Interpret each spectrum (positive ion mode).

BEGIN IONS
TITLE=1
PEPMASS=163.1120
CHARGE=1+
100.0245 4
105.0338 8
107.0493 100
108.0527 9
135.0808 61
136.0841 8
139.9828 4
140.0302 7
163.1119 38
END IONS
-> Ion formula C11H15O+; adduct and structure open. tR 234 s.
Candidates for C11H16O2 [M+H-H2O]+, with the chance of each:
- 1-(4-ethoxyphenyl)propan-1-ol, CCOc1ccc(C(O)CC)cc1, p=18%
- none of these, p=82%
Peak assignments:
- 105.0338: C7H5O+ (C4H10 lost)
- 107.0493: C7H7O+ (C4H8 lost)
- 135.0808: C9H11O+ (C2H4 lost)
- 163.1119: C11H15O+ precursor

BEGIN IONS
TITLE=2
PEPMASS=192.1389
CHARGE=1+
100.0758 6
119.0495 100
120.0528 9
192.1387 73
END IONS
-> Ion formula C12H18NO+; adduct and structure open. Class: Benzene and substituted derivatives. tR 237 s.
Peak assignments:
- 100.0758: C5H10NO+ (C7H8 lost)
- 119.0495: C8H7O+ (C4H11N lost)
- 192.1387: C12H18NO+ precursor

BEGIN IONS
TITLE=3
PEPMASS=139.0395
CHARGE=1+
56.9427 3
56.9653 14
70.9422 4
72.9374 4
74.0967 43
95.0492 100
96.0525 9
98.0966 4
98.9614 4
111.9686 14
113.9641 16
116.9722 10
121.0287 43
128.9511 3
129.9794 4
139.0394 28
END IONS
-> Ion C7H7O3+, likely [M+H]+ of C7H6O3; structure open. Class: Benzene and substituted derivatives. tR 240 s.
Candidates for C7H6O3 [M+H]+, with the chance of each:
- 4-Hydroxybenzoic acid, O=C(O)c1ccc(O)cc1, p=28%
- 3-hydroxybenzoic acid, O=C(O)c1cccc(O)c1, p=13%
- Salicylic acid, O=C(O)c1ccccc1O, p=4%
- none of these, p=55%
Peak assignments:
- 95.0492: C6H7O+ (CO2 lost)
- 121.0287: C7H5O2+ (H2O lost)
- 139.0394: C7H7O3+ precursor

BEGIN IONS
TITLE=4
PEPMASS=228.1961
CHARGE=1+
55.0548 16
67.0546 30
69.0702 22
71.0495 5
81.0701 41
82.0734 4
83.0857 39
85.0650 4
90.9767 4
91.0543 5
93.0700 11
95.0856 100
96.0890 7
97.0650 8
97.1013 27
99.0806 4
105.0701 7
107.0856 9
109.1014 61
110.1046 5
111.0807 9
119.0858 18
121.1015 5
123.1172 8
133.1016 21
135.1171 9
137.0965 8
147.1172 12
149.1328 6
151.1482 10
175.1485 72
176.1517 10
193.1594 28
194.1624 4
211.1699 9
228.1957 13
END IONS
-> Ion formula C13H26NO2+; adduct and structure open. Class: Fatty Acyls. tR 251 s.
Peak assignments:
- 55.0548: C4H7+
- 67.0546: C5H7+
- 69.0702: C5H9+
- 71.0495: C4H7O+
- 81.0701: C6H9+
- 83.0857: C6H11+
- 91.0543: C7H7+
- 93.0700: C7H9+
- 95.0856: C7H11+
- 97.0650: C6H9O+
- 97.1013: C7H13+
- 105.0701: C8H9+
- 107.0856: C8H11+
- 109.1014: C8H13+
- 111.0807: C7H11O+
- 119.0858: C9H11+
- 121.1015: C9H13+
- 123.1172: C9H15+
- 133.1016: C10H13+ (C3H13NO2 lost)
- 135.1171: C10H15+ (C3H11NO2 lost)
- 147.1172: C11H15+ (C2H11NO2 lost)
- 149.1328: C11H17+ (C2H9NO2 lost)
- 151.1482: C11H19+ (C2H7NO2 lost)
- 175.1485: C13H19+ (2 H2O + NH3 lost)
- 193.1594: C13H21O+ (H2O + NH3 lost)
- 211.1699: C13H23O2+ (NH3 lost)
- 228.1957: C13H26NO2+ precursor

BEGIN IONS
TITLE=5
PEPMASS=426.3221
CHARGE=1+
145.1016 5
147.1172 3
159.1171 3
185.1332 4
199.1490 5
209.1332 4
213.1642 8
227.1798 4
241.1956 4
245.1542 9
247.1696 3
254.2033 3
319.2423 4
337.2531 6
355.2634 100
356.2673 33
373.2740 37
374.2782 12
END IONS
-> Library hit: cholic acid; C24H40O5; [M+NH4]+; C1(C(C)CCC(=O)O)CCC2C3C(O)CC4CC(O)CCC4(C)C3CC(O)C12C. Isomers are not excluded. (Steroids and steroid derivatives). tR 255 s.
Peak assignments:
- 145.1016: C11H13+
- 147.1172: C11H15+
- 159.1171: C12H15+
- 185.1332: C14H17+
- 199.1490: C15H19+
- 209.1332: C16H17+
- 213.1642: C16H21+
- 227.1798: C17H23+
- 337.2531: C24H33O+ (H11NO4 lost)
- 355.2634: C24H35O2+ (H9NO3 lost)
- 373.2740: C24H37O3+ (2 H2O + NH3 lost)

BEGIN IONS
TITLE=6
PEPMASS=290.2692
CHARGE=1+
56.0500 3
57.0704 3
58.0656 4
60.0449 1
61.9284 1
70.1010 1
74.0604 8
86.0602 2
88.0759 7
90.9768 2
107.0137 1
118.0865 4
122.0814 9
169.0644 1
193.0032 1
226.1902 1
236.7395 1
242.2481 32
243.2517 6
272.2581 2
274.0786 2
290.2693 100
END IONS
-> Ion C16H36NO3+, likely [M+H]+ of C16H35NO3; structure open. Class: Organonitrogen compounds. tR 257 s.
Candidates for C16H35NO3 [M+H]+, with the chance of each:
- N,N-bis(2-hydroxyethyl)dodecan-1-amine oxide, CCCCCCCCCCCC[N+]([O-])(CCO)CCO, p=49%
- none of these, p=51%
Peak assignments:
- 56.0500: C3H6N+
- 57.0704: C4H9+
- 58.0656: C3H8N+
- 74.0604: C3H8NO+
- 86.0602: C4H8NO+
- 88.0759: C4H10NO+
- 118.0865: C5H12NO2+
- 122.0814: C4H12NO3+
- 242.2481: C15H32NO+ (CH4O2 lost)
- 272.2581: C16H34NO2+ (H2O lost)
- 290.2693: C16H36NO3+ precursor

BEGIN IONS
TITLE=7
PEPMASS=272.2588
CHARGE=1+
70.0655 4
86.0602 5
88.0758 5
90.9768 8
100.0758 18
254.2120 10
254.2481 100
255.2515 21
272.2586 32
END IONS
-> Ion C16H34NO2+, likely [M+H]+ of C16H33NO2; structure open. tR 259 s.
Candidates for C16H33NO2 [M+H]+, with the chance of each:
- CCCCCCCCCCCCN1CCOC(O)C1 (in silico), p=11%
- none of these, p=89%
Peak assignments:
- 70.0655: C4H8N+
- 86.0602: C4H8NO+
- 88.0758: C4H10NO+
- 100.0758: C5H10NO+
- 254.2481: C16H32NO+ (H2O lost)
- 272.2586: C16H34NO2+ precursor

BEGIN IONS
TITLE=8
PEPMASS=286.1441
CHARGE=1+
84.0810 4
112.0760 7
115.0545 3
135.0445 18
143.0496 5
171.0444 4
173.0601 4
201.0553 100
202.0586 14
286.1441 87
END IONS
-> [M+H]+, C17H19NO3, O=C(C=CC=Cc1ccc2c(c1)OCO2)N1CCCCC1, Piperine [level 2] No standard was run, so an isomer is possible. Belongs to Alkaloids and derivatives. tR 276 s.
Peak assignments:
- 84.0810: C5H10N+ tetrahydropyridinium (piperidine type)
- 112.0760: C6H10NO+ (*C(=O)N1CCCCC1)
- 115.0545: C9H7+
- 135.0445: C8H7O2+
- 143.0496: C10H7O+
- 171.0444: C11H7O2+
- 173.0601: C11H9O2+ (*C=CC=Cc1ccc2c(c1)OCO2)
- 201.0553: C12H9O3+ (*C(=O)C=CC=Cc1ccc2c(c1)OCO2)
- 286.1441: C17H20NO3+ precursor

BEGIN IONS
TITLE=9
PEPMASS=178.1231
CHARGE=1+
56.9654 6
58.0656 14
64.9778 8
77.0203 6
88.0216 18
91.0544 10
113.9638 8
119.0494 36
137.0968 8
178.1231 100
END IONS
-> Ion formula C11H16NO+; adduct and structure open. tR 277 s.
Candidates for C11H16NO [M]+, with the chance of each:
- trimethyl(phenacyl)azanium, C[N+](C)(C)CC(=O)c1ccccc1, p=30%
- (2-formylphenyl)methyl-trimethylazanium, C[N+](C)(C)Cc1ccccc1C=O, p=23%
- (3-formylphenyl)methyl-trimethylazanium, C[N+](C)(C)Cc1cccc(C=O)c1, p=8%
- (4-formylphenyl)methyl-trimethylazanium, C[N+](C)(C)Cc1ccc(C=O)cc1, p=5%
- none of these, p=34%
Peak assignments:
- 58.0656: C3H8N+
- 91.0544: C7H7+ (C4H9NO lost)
- 119.0494: C8H7O+ (C3H9N lost)
- 137.0968: C9H13O+ (C2H3N lost)
- 178.1231: C11H16NO+ precursor

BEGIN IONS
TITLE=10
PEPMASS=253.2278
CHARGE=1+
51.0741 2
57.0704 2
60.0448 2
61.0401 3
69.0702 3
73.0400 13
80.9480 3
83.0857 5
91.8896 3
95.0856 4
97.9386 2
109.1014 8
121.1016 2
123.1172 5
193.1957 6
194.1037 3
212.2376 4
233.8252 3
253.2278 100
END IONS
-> Ion formula C15H29N2O+; adduct and structure open. tR 296 s.
Peak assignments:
- 57.0704: C4H9+
- 60.0448: C2H6NO+
- 69.0702: C5H9+
- 73.0400: C2H5N2O+
- 83.0857: C6H11+
- 95.0856: C7H11+
- 109.1014: C8H13+
- 121.1016: C9H13+
- 123.1172: C9H15+
- 193.1957: C14H25+ (CH4N2O lost)
- 253.2278: C15H29N2O+ precursor

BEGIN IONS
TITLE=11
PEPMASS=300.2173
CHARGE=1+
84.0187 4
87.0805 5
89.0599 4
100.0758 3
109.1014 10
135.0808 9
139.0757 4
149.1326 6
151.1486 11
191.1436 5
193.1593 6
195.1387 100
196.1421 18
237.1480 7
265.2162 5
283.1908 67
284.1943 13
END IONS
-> Ion formula C16H30NO4+; adduct and structure open. tR 311 s.
Peak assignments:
- 87.0805: C5H11O+
- 109.1014: C8H13+
- 135.0808: C9H11O+
- 149.1326: C11H17+
- 151.1486: C11H19+
- 191.1436: C13H19O+
- 193.1593: C13H21O+
- 195.1387: C12H19O2+
- 283.1908: C16H27O4+ (NH3 lost)

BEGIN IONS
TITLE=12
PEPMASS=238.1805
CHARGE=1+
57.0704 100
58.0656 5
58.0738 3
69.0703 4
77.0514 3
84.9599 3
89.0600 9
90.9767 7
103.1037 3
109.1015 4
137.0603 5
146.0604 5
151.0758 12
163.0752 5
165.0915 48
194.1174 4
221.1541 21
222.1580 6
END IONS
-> Ion formula C14H24NO2+; adduct and structure open. tR 317 s.
Peak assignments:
- 57.0704: C4H9+
- 69.0703: C5H9+
- 109.1015: C8H13+
- 137.0603: C8H9O2+
- 151.0758: C9H11O2+ (C5H13N lost)
- 165.0915: C10H13O2+ (C4H11N lost)
- 194.1174: C11H16NO2+ (C3H8 lost)
- 221.1541: C14H21O2+ (NH3 lost)

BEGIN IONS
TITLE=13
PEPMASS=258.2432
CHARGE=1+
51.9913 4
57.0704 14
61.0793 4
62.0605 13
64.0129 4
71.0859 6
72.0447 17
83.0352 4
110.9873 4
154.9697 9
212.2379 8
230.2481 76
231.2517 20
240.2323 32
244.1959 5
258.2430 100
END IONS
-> Ion C15H32NO2+, likely [M+H]+ of C15H31NO2; structure open. Class: Carboxylic acids and derivatives. tR 323 s.
Candidates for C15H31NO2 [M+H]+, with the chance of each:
- CCCCCCCCCCCCN(C=O)CCO (in silico), p=20%
- none of these, p=80%
Peak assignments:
- 57.0704: C4H9+
- 62.0605: C2H8NO+
- 71.0859: C5H11+
- 72.0447: C3H6NO+
- 212.2379: C14H30N+ (CH2O2 lost)
- 230.2481: C14H32NO+ (CO lost)
- 240.2323: C15H30NO+ (H2O lost)
- 258.2430: C15H32NO2+ precursor

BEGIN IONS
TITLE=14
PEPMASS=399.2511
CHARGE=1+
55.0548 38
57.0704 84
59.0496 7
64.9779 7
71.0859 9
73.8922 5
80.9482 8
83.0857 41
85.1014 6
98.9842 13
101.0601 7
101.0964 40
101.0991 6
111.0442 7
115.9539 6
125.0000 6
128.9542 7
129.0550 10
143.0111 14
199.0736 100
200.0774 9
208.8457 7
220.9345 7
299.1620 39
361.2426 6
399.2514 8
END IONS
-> Ion formula C18H40O7P+; adduct and structure open. Class: Organic phosphoric acids and derivatives. tR 333 s.
Peak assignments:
- 55.0548: C4H7+
- 57.0704: C4H9+
- 59.0496: C3H7O+
- 71.0859: C5H11+
- 83.0857: C6H11+
- 85.1014: C6H13+
- 98.9842: H4O4P+
- 101.0601: C5H9O2+
- 101.0964: C6H13O+
- 111.0442: C6H7O2+
- 125.0000: C2H6O4P+
- 129.0550: C6H9O3+
- 143.0111: C2H8O5P+
- 199.0736: C6H16O5P+
- 299.1620: C12H28O6P+
- 399.2514: C18H40O7P+ precursor

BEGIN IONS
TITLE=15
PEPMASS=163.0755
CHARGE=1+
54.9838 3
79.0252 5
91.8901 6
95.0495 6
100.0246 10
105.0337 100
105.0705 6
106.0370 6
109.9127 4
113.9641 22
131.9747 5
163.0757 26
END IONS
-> Ion formula C10H11O2+; adduct and structure open. tR 335 s.
Candidates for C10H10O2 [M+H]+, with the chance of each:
- Benzoylacetone, CC(=O)CC(=O)c1ccccc1, p=41%
- Allyl benzoate, C=CCOC(=O)c1ccccc1, p=10%
- none of these, p=49%
Peak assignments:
- 95.0495: C6H7O+ (C4H4O lost)
- 105.0337: C7H5O+ (C3H6O lost)
- 105.0705: C8H9+ (C2H2O2 lost)
- 163.0757: C10H11O2+ precursor

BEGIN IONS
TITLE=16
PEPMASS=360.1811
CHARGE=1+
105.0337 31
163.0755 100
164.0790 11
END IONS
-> Ion formula C20H26NO5+; adduct and structure open. Another ion of the same compound would help confirm this. tR 337 s.
Peak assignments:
- 105.0337: C7H5O+
- 163.0755: C10H11O2+

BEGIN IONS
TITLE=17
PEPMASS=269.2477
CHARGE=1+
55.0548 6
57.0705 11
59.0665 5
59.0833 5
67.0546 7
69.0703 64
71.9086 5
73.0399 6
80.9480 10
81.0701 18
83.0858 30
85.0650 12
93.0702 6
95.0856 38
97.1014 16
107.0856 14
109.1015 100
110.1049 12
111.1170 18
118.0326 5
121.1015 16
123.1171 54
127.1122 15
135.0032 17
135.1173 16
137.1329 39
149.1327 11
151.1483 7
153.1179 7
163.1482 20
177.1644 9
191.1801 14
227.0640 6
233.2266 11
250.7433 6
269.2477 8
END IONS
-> Ion C17H33O2+, likely [M+H]+ of C17H32O2; structure open. tR 339 s.
Candidates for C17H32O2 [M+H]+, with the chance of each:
- CC(O)CC1C(C)(O)CCC2C(C)(C)CCCC21C, p=16%
- none of these, p=84%
Peak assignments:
- 55.0548: C4H7+
- 57.0705: C4H9+
- 67.0546: C5H7+
- 69.0703: C5H9+
- 81.0701: C6H9+
- 83.0858: C6H11+
- 85.0650: C5H9O+
- 93.0702: C7H9+
- 95.0856: C7H11+
- 97.1014: C7H13+
- 107.0856: C8H11+
- 109.1015: C8H13+
- 111.1170: C8H15+
- 121.1015: C9H13+
- 123.1171: C9H15+
- 127.1122: C8H15O+
- 135.1173: C10H15+
- 137.1329: C10H17+
- 151.1483: C11H19+
- 191.1801: C14H23+ (C3H10O2 lost)
- 233.2266: C17H29+ (2 H2O lost)
- 269.2477: C17H33O2+ precursor

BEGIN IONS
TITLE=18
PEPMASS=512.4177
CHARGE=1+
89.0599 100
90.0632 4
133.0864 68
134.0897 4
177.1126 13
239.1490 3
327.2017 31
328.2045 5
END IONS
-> Ion C26H58NO8+, likely [M+NH4]+ of C26H54O8; structure open. Class: Organooxygen compounds. tR 353 s.
Candidates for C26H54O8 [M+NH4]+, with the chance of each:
- Dodecylheptaglycol, CCCCCCCCCCCCOCCOCCOCCOCCOCCOCCOCCO, p=30%
- CCCCCCCCCCC(C)OCCOCCOCCOCCOCCOCCOCCO (in silico), p=5%
- none of these, p=65%
Peak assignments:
- 89.0599: C4H9O2+
- 133.0864: C6H13O3+
- 177.1126: C8H17O4+
- 327.2017: C14H31O8+
